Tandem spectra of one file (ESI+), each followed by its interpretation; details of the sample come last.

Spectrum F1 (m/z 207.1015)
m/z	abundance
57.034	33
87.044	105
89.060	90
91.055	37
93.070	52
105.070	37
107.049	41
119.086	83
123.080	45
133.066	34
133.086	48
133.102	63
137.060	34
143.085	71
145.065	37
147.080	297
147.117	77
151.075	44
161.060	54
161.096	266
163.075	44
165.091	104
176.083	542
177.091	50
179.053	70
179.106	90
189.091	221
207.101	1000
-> Ion formula C12H15O3+; adduct and structure open. Observed at 8.2 min.

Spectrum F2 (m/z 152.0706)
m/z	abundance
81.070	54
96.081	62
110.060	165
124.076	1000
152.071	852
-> Ion formula C8H10NO2+; adduct and structure open. Observed at 8.2 min.

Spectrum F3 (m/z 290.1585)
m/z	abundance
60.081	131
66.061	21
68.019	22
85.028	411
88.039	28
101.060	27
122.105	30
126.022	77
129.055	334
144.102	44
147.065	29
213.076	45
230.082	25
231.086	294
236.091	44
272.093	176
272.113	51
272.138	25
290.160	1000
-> CAR 6:1;O2, C13H23NO6, [M+H]+; acylcarnitine by its class-specific fragments. Observed at 8.4 min.

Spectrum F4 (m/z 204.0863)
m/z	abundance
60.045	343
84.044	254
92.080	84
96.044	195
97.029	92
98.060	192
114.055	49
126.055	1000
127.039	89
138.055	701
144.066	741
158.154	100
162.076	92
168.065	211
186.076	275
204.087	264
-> Ion formula C8H14NO5+; adduct and structure open. Likely class: Organooxygen compounds. May be an in-source fragment. Observed at 8.0 min.

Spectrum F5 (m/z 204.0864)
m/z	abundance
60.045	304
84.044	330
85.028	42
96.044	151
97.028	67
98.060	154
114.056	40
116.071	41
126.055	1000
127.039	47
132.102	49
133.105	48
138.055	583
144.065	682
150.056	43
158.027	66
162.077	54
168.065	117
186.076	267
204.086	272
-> Ion formula C8H14NO5+; adduct and structure open. Likely class: Organooxygen compounds. Observed at 7.8 min.

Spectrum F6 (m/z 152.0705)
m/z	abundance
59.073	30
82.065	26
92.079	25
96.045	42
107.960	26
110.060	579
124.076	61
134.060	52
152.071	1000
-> Ion formula C8H10NO2+; adduct and structure open. Observed at 8.0 min.

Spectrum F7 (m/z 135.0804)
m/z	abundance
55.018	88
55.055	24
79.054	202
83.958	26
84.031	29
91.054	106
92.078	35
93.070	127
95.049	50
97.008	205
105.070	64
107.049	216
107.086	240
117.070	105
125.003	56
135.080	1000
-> Ion formula C9H11O+; adduct and structure open. Observed at 8.3 min.

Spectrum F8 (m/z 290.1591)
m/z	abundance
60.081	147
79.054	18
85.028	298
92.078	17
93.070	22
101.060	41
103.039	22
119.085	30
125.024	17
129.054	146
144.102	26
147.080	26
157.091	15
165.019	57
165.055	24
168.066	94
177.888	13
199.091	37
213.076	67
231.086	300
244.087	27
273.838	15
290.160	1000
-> Lipid: CAR 6:1;O2 (C13H23NO6, [M+H]+). Only the carbons, unsaturation and extra oxygens of the chain are known. Observed at 8.1 min.

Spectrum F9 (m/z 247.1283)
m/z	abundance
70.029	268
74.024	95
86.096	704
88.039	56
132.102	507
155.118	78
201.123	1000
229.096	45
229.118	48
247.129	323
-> C10H19N2O5+; most likely C10H18N2O5 as [M+H]+. No structure assigned. Observed at 7.9 min.
Candidates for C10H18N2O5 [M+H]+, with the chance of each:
43% beta-Aspartylleucine, CC(C)CC(NC(=O)CC(N)C(=O)O)C(=O)O
3% Asp-Ile, CCC(C)C(NC(=O)C(N)CC(=O)O)C(=O)O
54% none of these

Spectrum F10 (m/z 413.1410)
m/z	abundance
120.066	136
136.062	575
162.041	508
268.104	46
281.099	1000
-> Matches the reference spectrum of N6-Threonylcarbamoyladenosine. Formula C15H20N6O8, ion [M+H]+, structure CC(O)C(NC(=O)Nc1ncnc2c1ncn2C1OC(CO)C(O)C1O)C(=O)O. (Nucleosides, nucleotides, and analogues > Purine nucleosides). Observed at 8.3 min.

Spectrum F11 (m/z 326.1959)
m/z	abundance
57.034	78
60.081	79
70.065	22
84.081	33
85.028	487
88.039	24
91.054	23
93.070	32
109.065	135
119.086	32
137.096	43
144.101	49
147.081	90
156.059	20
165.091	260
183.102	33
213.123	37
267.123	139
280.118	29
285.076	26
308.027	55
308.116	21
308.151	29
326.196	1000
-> Lipid: CAR 10:3;O (C17H27NO5, [M+H]+). Only the carbons, unsaturation and extra oxygens of the chain are known. Observed at 8.3 min.

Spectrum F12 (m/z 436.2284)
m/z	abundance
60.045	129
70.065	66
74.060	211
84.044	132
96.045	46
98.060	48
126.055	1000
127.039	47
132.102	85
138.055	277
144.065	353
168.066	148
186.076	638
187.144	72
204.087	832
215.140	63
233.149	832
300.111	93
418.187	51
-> C18H34N3O9+; most likely C18H33N3O9 as [M+H]+. No structure assigned. Likely class: Organooxygen compounds. Observed at 7.9 min.
Candidates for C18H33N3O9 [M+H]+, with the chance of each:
10% CC(=O)NC1C(OC(C)C(N)C(=O)NC(CC(C)C)C(=O)O)OC(CO)C(O)C1O (in silico)
6% CCC(C)C(NC(=O)C(N)C(C)OC1OC(CO)C(O)C(O)C1NC(C)=O)C(=O)O (in silico)
84% none of these

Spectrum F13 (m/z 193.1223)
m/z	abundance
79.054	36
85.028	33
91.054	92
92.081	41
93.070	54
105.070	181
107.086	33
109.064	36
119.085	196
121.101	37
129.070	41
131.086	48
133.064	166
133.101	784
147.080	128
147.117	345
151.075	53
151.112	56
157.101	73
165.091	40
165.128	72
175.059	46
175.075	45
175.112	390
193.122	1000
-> Ion formula C12H17O2+; adduct and structure open. Observed at 7.9 min.

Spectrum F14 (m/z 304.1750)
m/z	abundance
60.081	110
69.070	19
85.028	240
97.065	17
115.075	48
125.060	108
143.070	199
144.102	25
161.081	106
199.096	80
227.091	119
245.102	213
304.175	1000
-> Fragments are those of a acylcarnitine. Mass fits CAR 7:1;O2, C14H25NO6, as [M+H]+. Observed at 8.4 min.

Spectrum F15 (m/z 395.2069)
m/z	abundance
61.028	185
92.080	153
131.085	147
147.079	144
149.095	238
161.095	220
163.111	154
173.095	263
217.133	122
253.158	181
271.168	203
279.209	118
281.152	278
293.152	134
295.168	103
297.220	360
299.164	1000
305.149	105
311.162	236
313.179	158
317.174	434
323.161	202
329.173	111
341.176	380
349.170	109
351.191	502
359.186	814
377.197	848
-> C21H31O7+; most likely C21H30O7 as [M+H]+. No structure assigned. Observed at 8.2 min.

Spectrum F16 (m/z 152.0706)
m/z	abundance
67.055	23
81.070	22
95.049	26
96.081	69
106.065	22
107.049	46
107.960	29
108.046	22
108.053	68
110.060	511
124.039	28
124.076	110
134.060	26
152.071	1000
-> Ion formula C8H10NO2+; adduct and structure open. Observed at 7.8 min.

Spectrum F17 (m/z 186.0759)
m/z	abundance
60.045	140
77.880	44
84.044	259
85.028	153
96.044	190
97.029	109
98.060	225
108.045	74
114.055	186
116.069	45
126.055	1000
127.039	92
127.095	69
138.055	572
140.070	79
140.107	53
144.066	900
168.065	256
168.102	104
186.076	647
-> Ion formula C8H12NO4+; adduct and structure open. Likely class: Organooxygen compounds. Observed at 8.0 min.

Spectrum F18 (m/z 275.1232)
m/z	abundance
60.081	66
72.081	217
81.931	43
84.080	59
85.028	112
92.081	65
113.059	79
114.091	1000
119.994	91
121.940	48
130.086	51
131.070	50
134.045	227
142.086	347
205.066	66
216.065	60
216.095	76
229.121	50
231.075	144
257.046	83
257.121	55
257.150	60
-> C11H19N2O6+; most likely C11H18N2O6 as [M+H]+. No structure assigned. Likely class: Carboxylic acids and derivatives. Observed at 7.9 min.

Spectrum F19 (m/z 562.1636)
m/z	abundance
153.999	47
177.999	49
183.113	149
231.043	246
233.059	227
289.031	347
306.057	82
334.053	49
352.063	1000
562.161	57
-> Not annotated. Observed at 8.5 min.

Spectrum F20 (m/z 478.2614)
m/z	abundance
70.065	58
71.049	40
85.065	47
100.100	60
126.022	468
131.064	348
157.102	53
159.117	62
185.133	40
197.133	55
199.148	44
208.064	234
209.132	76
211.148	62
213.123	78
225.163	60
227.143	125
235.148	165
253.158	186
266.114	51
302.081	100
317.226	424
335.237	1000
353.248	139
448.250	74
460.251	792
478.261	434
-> Ion formula C26H40NO5S+; adduct and structure open. Likely class: Steroids and steroid derivatives. Observed at 8.1 min.

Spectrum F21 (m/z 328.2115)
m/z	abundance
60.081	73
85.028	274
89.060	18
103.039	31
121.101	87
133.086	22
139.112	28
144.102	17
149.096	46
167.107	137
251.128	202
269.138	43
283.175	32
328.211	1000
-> CAR 10:2;O, C17H29NO5, [M+H]+; acylcarnitine by its class-specific fragments. Observed at 8.5 min.

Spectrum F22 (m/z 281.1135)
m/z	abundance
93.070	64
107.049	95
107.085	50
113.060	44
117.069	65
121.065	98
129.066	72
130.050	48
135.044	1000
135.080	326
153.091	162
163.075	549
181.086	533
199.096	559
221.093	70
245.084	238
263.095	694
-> C13H17N2O5+; most likely C13H16N2O5 as [M+H]+. No structure assigned. Likely class: Carboxylic acids and derivatives. Observed at 8.0 min.

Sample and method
Source: Homo sapiens
Preparation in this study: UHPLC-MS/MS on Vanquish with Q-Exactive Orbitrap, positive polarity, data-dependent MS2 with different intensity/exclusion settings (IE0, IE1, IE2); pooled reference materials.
Run details: material: meconium; method: LC-MS/MS positive, data-dependent MS2 setting IE1
Title: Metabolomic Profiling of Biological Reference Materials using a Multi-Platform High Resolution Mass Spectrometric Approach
